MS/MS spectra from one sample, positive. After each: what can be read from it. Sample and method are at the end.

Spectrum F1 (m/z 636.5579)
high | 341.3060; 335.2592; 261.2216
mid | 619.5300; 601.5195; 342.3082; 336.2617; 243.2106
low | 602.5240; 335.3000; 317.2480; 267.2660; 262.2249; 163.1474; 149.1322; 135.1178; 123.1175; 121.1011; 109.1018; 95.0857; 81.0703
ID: Lipid: DG 18:0_18:3 (C39H70O5, [M+NH4]+). Chain lengths come from the fragments; sn-positions and double-bond positions are open. Observed at 1202 s.
Peak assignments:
  m/z 95.0857 C7H11+
  m/z 243.2106 C18H27+
  m/z 261.2216 C18H29O+
  m/z 335.2592 C21H35O3+
  m/z 341.3060 C21H41O3+
  m/z 601.5195 C39H69O4+ loss of H2O + NH3
  m/z 619.5300 C39H71O5+ loss of NH3

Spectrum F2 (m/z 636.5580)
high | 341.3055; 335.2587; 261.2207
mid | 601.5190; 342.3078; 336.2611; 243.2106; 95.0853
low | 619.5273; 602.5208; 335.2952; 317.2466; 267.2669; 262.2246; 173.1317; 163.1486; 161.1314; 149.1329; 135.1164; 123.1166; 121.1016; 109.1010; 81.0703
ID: diacylglycerol; DG 18:0_18:3; C39H70O5; [M+NH4]+. Chain lengths come from the fragments; sn-positions and double-bond positions are open. Observed at 1203 s.
Peak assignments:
  m/z 95.0853 C7H11+
  m/z 109.1010 C8H13+
  m/z 243.2106 C18H27+
  m/z 261.2207 C18H29O+
  m/z 335.2587 C21H35O3+
  m/z 341.3055 C21H41O3+
  m/z 601.5190 C39H69O4+ loss of H2O + NH3
  m/z 619.5273 C39H71O5+ loss of NH3

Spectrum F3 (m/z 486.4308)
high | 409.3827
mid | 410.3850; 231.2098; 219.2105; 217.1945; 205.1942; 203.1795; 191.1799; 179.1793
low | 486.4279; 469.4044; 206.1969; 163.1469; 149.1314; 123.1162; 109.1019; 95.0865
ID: Likely formula C32H52O2 ([M+NH4]+, ion C32H56NO2+). Class: Prenol lipids. Observed at 1190 s.
Peak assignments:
  m/z 109.1019 C8H13+
  m/z 179.1793 C13H23+
  m/z 191.1799 C14H23+
  m/z 205.1942 C15H25+
  m/z 217.1945 C16H25+
  m/z 219.2105 C16H27+
  m/z 231.2098 C17H27+
  m/z 409.3827 C30H49+ loss of C2H7NO2
  m/z 486.4279 C32H56NO2+ precursor
Structure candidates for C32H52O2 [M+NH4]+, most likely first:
  lupeol acetate, C=C(C)C1CCC2(C)CCC3(C)C(CCC4C5(C)CCC(OC(C)=O)C(C)(C)C5CCC43C)C12 0.19
  taraxasterol acetate, C=C1CCC2(C)CCC3(C)C(CCC4C5(C)CCC(OC(C)=O)C(C)(C)C5CCC43C)C2C1C 0.12
  Germanicol acetate, CC(=O)OC1CCC2(C)C(CCC3(C)C2CCC2C4=CC(C)(C)CCC4(C)CCC23C)C1(C)C 0.09
  other 0.60

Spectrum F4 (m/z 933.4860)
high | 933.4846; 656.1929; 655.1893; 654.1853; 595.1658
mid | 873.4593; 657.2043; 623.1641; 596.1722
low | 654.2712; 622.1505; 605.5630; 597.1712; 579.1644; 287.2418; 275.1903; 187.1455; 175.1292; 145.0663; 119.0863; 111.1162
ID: No annotation. Observed at 1200 s.

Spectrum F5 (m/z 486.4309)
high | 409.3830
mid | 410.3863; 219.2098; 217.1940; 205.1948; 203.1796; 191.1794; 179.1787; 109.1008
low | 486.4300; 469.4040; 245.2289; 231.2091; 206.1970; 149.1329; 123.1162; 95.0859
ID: Likely formula C32H52O2 ([M+NH4]+, ion C32H56NO2+). Class: Prenol lipids. Observed at 1192 s.
Peak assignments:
  m/z 95.0859 C7H11+
  m/z 109.1008 C8H13+
  m/z 179.1787 C13H23+
  m/z 191.1794 C14H23+
  m/z 205.1948 C15H25+
  m/z 217.1940 C16H25+
  m/z 219.2098 C16H27+
  m/z 409.3830 C30H49+ loss of C2H7NO2
  m/z 486.4300 C32H56NO2+ precursor
Structure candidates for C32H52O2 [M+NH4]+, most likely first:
  lupeol acetate, C=C(C)C1CCC2(C)CCC3(C)C(CCC4C5(C)CCC(OC(C)=O)C(C)(C)C5CCC43C)C12 0.19
  taraxasterol acetate, C=C1CCC2(C)CCC3(C)C(CCC4C5(C)CCC(OC(C)=O)C(C)(C)C5CCC43C)C2C1C 0.12
  Germanicol acetate, CC(=O)OC1CCC2(C)C(CCC3(C)C2CCC2C4=CC(C)(C)CCC4(C)CCC23C)C1(C)C 0.09
  other 0.60

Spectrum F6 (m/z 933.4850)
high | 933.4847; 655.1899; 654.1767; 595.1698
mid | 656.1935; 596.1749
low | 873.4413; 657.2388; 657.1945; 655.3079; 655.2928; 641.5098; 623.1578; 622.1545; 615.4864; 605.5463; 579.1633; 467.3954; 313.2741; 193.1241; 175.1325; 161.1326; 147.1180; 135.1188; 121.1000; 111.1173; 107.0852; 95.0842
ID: No annotation. Observed at 1201 s.

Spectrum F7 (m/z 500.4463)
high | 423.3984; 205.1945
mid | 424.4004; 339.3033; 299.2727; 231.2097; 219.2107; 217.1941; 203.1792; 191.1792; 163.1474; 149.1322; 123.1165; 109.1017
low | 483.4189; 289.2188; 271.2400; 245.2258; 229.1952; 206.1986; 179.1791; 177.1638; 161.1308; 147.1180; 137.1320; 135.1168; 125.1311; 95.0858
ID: Likely formula C33H54O2 ([M+NH4]+, ion C33H58NO2+). Observed at 1190 s.
Peak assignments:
  m/z 95.0858 C7H11+
  m/z 109.1017 C8H13+
  m/z 191.1792 C14H23+
  m/z 205.1945 C15H25+
  m/z 217.1941 C16H25+
  m/z 219.2107 C16H27+
  m/z 231.2097 C17H27+
  m/z 299.2727 C22H35+
  m/z 339.3033 C25H39+
  m/z 423.3984 C31H51+ loss of C2H7NO2

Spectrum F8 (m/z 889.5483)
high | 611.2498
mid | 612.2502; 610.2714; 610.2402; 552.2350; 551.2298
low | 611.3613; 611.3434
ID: Likely formula C54H72N4O7 ([M+H]+, ion C54H73N4O7+). Class: Tetrapyrroles and derivatives. Observed at 1195 s.
Peak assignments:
  m/z 551.2298 C32H31N4O5+
  m/z 611.2498 C34H35N4O7+

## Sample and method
Source given for the study: eudicotyledons
Acquired on: Maxis II q-TOF
Preparation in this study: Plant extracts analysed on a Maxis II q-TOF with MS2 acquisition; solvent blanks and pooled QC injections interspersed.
Title: Various plant parts
MassIVE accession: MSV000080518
